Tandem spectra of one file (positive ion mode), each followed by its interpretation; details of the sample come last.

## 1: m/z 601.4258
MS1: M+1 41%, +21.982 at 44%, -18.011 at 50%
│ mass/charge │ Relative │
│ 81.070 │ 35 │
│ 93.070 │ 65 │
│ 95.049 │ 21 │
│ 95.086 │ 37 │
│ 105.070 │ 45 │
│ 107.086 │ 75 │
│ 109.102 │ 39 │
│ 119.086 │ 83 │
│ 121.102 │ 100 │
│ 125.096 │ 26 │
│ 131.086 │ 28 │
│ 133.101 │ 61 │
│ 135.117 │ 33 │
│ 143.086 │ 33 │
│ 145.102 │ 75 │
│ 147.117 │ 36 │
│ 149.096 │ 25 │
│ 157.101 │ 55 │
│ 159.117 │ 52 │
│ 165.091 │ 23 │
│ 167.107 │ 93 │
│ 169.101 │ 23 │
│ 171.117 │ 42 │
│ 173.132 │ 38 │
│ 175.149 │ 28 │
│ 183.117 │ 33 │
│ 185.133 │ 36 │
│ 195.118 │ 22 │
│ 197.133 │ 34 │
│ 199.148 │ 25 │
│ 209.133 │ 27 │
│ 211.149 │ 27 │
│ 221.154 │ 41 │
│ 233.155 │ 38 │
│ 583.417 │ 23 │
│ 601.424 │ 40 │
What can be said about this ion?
Ion formula C40H57O4+; adduct and structure open. Likely class: Prenol lipids. RT 2.1 min. Collision energy 30.
Peak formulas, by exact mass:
- m/z 601.424 precursor
- m/z 583.417 C40H55O3+ (loss of H2O)
- m/z 233.155 C15H21O2+
- m/z 221.154 C14H21O2+
- m/z 211.149 C16H19+
- m/z 209.133 C16H17+
- m/z 199.148 C15H19+
- m/z 197.133 C15H17+
- m/z 195.118 C15H15+
- m/z 185.133 C14H17+
- m/z 183.117 C14H15+
- m/z 175.149 C13H19+
- m/z 173.132 C13H17+
- m/z 171.117 C13H15+
- m/z 169.101 C13H13+
- m/z 167.107 C10H15O2+
- m/z 165.091 C10H13O2+
- m/z 159.117 C12H15+
- m/z 157.101 C12H13+
- m/z 149.096 C10H13O+
- m/z 147.117 C11H15+
- m/z 145.102 C11H13+
- m/z 143.086 C11H11+
- m/z 135.117 C10H15+
- m/z 133.101 C10H13+
- m/z 131.086 C10H11+
- m/z 125.096 C8H13O+
- m/z 121.102 C9H13+
- m/z 119.086 C9H11+
- m/z 109.102 C8H13+
- m/z 107.086 C8H11+
- m/z 105.070 C8H9+
- m/z 95.086 C7H11+
- m/z 95.049 C6H7O+
- m/z 93.070 C7H9+
- m/z 81.070 C6H9+

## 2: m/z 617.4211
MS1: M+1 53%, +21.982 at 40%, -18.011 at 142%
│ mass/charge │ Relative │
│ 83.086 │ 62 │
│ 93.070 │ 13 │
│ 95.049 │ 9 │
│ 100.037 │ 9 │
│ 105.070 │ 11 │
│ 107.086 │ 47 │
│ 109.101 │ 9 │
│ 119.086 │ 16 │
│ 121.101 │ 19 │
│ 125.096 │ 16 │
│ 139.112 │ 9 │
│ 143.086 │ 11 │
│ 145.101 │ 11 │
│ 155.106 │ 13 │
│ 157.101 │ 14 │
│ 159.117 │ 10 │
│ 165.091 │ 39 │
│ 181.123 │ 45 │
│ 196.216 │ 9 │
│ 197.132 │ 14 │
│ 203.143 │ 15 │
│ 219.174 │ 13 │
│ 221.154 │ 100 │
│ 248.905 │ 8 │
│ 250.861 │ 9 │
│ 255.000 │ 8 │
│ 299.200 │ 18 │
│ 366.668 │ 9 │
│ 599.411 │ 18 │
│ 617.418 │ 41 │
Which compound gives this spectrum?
Likely formula C40H56O5 ([M+H]+, ion C40H57O5+). RT 2.1 min. Collision energy 30.
Peak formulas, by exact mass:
- m/z 617.418 precursor
- m/z 599.411 C40H55O4+ (loss of H2O)
- m/z 299.200 C20H27O2+
- m/z 221.154 C14H21O2+
- m/z 219.174 C15H23O+
- m/z 203.143 C14H19O+
- m/z 197.132 C15H17+
- m/z 181.123 C11H17O2+
- m/z 165.091 C10H13O2+
- m/z 159.117 C12H15+
- m/z 157.101 C12H13+
- m/z 155.106 C9H15O2+
- m/z 145.101 C11H13+
- m/z 143.086 C11H11+
- m/z 139.112 C9H15O+
- m/z 125.096 C8H13O+
- m/z 121.101 C9H13+
- m/z 119.086 C9H11+
- m/z 109.101 C8H13+
- m/z 107.086 C8H11+
- m/z 105.070 C8H9+
- m/z 95.049 C6H7O+
- m/z 93.070 C7H9+
- m/z 83.086 C6H11+

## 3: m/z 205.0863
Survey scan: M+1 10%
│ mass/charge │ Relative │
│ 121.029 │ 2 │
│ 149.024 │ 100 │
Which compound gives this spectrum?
Ion formula C12H13O3+; adduct and structure open. Possibly formed in the source. RT 2.1 min. Collision energy 30.
Peak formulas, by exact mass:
- m/z 149.024 C8H5O3+ (loss of C4H8)

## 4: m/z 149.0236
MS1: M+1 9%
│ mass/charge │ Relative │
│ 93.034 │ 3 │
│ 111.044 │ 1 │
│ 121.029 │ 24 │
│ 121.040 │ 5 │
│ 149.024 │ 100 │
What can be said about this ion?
Ion formula C8H5O3+; adduct and structure open. RT 2.1 min. Collision energy 30.
Peak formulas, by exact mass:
- m/z 149.024 precursor
- m/z 121.029 C7H5O2+ (loss of CO)
- m/z 93.034 C6H5O+ (loss of C2O2)

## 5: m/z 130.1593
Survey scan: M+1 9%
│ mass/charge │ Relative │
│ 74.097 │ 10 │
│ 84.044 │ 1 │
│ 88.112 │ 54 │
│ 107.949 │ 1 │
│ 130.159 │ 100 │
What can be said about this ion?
Ion formula C8H20N+; adduct and structure open. Likely class: Organonitrogen compounds. RT 2.1 min. Collision energy 30.
Peak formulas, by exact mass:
- m/z 130.159 precursor
- m/z 88.112 C5H14N+ (loss of C3H6)
- m/z 74.097 C4H12N+ (loss of C4H8)

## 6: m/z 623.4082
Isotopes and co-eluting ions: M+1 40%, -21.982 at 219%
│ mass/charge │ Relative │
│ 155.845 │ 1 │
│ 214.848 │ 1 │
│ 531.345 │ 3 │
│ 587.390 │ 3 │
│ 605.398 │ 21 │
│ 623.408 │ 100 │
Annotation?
Likely formula C40H56O4 ([M+Na]+, ion C40H56NaO4+). Likely class: Prenol lipids. RT 2.1 min. Collision energy 30.
Candidates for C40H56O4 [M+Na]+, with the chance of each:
- 9'-cis-neoxanthin, CC(C=C=C1C(C)(C)CC(O)CC1(C)O)=CC=CC(C)=CC=CC=C(C)C=CC=C(C)C=CC12OC1(C)CC(O)CC2(C)C: 0.38
- not listed: 0.62
Peak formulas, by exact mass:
- m/z 623.408 precursor
- m/z 605.398 C40H54NaO3+ (loss of H2O)
- m/z 531.345 C33H48NaO4+ (loss of C7H8)

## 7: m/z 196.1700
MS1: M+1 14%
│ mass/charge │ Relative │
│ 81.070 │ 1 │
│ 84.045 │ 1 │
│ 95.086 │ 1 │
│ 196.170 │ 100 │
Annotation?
Ion formula C12H22NO+; adduct and structure open. RT 2.1 min. Collision energy 30.
Peak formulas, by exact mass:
- m/z 196.170 precursor
- m/z 95.086 C7H11+ (loss of C5H11NO)
- m/z 84.045 C4H6NO+ (loss of C8H16)
- m/z 81.070 C6H9+ (loss of C6H13NO)

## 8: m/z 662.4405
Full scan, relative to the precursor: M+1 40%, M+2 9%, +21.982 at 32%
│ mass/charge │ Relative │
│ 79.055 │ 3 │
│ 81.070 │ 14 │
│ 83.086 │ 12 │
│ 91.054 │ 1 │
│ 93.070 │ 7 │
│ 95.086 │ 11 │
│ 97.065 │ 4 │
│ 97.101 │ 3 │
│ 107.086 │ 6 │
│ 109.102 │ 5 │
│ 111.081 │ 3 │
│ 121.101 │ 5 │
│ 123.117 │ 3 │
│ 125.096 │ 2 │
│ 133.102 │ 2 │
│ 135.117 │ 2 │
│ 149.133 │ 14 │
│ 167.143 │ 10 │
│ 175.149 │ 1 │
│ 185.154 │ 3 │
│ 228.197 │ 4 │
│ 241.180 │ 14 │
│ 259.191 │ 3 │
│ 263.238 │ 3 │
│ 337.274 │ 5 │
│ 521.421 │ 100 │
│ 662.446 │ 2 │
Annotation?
Ion formula C34H65NO9P+; adduct and structure open. Likely class: Glycerophospholipids. RT 2.1 min. Collision energy 30.
Peak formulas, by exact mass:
- m/z 662.446 precursor
- m/z 521.421 C32H57O5+ (loss of C2H8NO4P)
- m/z 337.274 C21H37O3+
- m/z 241.180 C14H25O3+
- m/z 167.143 C11H19O+
- m/z 149.133 C11H17+
- m/z 121.101 C9H13+
- m/z 109.102 C8H13+
- m/z 107.086 C8H11+
- m/z 95.086 C7H11+
- m/z 93.070 C7H9+
- m/z 83.086 C6H11+
- m/z 81.070 C6H9+

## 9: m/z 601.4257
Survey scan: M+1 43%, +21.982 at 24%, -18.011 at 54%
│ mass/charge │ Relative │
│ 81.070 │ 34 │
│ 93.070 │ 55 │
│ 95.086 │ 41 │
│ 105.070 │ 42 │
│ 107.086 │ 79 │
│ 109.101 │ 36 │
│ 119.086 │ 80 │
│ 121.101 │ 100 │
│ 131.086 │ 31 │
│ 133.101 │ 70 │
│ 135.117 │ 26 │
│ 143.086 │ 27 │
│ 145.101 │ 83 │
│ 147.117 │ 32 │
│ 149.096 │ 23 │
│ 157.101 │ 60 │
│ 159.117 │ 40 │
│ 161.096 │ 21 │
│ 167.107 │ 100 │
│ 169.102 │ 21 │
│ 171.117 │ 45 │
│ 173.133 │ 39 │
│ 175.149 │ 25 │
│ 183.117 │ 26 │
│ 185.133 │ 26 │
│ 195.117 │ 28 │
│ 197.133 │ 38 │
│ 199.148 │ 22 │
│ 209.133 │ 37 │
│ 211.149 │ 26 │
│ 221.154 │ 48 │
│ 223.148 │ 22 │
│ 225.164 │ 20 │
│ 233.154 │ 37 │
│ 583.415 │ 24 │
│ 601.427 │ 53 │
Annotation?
Ion formula C40H57O4+; adduct and structure open. Likely class: Prenol lipids. RT 2.1 min. Collision energy 30.
Peak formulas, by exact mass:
- m/z 601.427 precursor
- m/z 583.415 C40H55O3+ (loss of H2O)
- m/z 233.154 C15H21O2+
- m/z 225.164 C17H21+
- m/z 223.148 C17H19+
- m/z 221.154 C14H21O2+
- m/z 211.149 C16H19+
- m/z 209.133 C16H17+
- m/z 199.148 C15H19+
- m/z 197.133 C15H17+
- m/z 195.117 C15H15+
- m/z 185.133 C14H17+
- m/z 183.117 C14H15+
- m/z 175.149 C13H19+
- m/z 173.133 C13H17+
- m/z 171.117 C13H15+
- m/z 167.107 C10H15O2+
- m/z 161.096 C11H13O+
- m/z 159.117 C12H15+
- m/z 157.101 C12H13+
- m/z 149.096 C10H13O+
- m/z 147.117 C11H15+
- m/z 145.101 C11H13+
- m/z 143.086 C11H11+
- m/z 135.117 C10H15+
- m/z 133.101 C10H13+
- m/z 131.086 C10H11+
- m/z 121.101 C9H13+
- m/z 119.086 C9H11+
- m/z 109.101 C8H13+
- m/z 107.086 C8H11+
- m/z 105.070 C8H9+
- m/z 95.086 C7H11+
- m/z 93.070 C7H9+
- m/z 81.070 C6H9+

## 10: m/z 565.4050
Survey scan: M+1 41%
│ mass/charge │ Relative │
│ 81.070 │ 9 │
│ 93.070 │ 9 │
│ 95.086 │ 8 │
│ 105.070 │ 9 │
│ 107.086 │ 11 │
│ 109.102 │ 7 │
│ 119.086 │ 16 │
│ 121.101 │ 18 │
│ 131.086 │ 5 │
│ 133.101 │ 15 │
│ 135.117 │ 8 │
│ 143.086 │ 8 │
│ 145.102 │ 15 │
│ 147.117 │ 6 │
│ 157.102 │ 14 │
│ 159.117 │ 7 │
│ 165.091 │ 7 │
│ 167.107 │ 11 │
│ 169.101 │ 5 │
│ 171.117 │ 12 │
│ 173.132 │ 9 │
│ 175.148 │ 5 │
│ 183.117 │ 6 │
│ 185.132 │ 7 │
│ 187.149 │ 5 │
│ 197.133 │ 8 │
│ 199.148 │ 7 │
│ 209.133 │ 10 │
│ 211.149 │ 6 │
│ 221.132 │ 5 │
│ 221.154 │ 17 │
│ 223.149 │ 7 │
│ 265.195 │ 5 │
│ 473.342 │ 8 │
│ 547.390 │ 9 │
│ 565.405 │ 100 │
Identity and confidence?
Ion formula C40H53O2+; adduct and structure open. Likely class: Prenol lipids. RT 2.2 min. Collision energy 30.
Peak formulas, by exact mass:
- m/z 565.405 precursor
- m/z 473.342 C33H45O2+ (loss of C7H8)
- m/z 265.195 C20H25+
- m/z 223.149 C17H19+
- m/z 221.154 C14H21O2+
- m/z 221.132 C17H17+
- m/z 211.149 C16H19+
- m/z 209.133 C16H17+
- m/z 199.148 C15H19+
- m/z 197.133 C15H17+
- m/z 187.149 C14H19+
- m/z 185.132 C14H17+
- m/z 183.117 C14H15+
- m/z 175.148 C13H19+
- m/z 173.132 C13H17+
- m/z 171.117 C13H15+
- m/z 169.101 C13H13+
- m/z 167.107 C10H15O2+
- m/z 165.091 C10H13O2+
- m/z 159.117 C12H15+
- m/z 157.102 C12H13+
- m/z 147.117 C11H15+
- m/z 145.102 C11H13+
- m/z 143.086 C11H11+
- m/z 135.117 C10H15+
- m/z 133.101 C10H13+
- m/z 131.086 C10H11+
- m/z 121.101 C9H13+
- m/z 119.086 C9H11+
- m/z 109.102 C8H13+
- m/z 107.086 C8H11+
- m/z 105.070 C8H9+
- m/z 95.086 C7H11+
- m/z 93.070 C7H9+
- m/z 81.070 C6H9+

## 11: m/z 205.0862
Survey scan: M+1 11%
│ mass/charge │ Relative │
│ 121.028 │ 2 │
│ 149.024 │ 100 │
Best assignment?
Ion formula C12H13O3+; adduct and structure open. RT 2.2 min. Collision energy 30.
Peak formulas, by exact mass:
- m/z 149.024 C8H5O3+ (loss of C4H8)

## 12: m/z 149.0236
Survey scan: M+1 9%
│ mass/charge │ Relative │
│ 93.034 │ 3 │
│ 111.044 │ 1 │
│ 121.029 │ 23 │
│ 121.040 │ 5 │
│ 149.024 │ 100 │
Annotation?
Ion formula C8H5O3+; adduct and structure open. RT 2.2 min. Collision energy 30.
Peak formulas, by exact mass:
- m/z 149.024 precursor
- m/z 121.029 C7H5O2+ (loss of CO)
- m/z 93.034 C6H5O+ (loss of C2O2)

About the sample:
Source: Arabidopsis thaliana
Acquired on: Thermo Q Exactive HF hybrid Orbitrap
Method: lipidomics, CSH C18, positive mode
Material: plant tissue
Dataset: Arabidopsis Nit1 knockout metabolomics
